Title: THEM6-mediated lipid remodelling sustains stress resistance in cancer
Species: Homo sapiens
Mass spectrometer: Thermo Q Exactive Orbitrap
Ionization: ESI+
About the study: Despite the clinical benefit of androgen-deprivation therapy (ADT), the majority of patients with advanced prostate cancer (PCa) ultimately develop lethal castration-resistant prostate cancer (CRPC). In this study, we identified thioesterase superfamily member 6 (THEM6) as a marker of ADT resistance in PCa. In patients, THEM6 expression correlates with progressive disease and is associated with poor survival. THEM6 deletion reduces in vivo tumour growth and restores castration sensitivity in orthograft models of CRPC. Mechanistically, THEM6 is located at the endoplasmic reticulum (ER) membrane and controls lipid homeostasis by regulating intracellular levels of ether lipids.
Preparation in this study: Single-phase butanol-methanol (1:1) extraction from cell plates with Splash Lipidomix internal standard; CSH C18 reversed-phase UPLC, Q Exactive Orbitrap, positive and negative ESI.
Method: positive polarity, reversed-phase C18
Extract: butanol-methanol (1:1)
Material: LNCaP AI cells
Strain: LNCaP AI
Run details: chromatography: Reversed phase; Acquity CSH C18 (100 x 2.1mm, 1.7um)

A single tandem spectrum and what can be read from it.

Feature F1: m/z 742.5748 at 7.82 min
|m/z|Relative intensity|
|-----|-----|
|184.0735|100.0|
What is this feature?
ether phosphatidylcholine; PC O-34:3; C42H80NO7P; [M+H]+. Only the total of carbons and double bonds is known.
Peak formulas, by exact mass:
184.0735 C5H15NO4P+
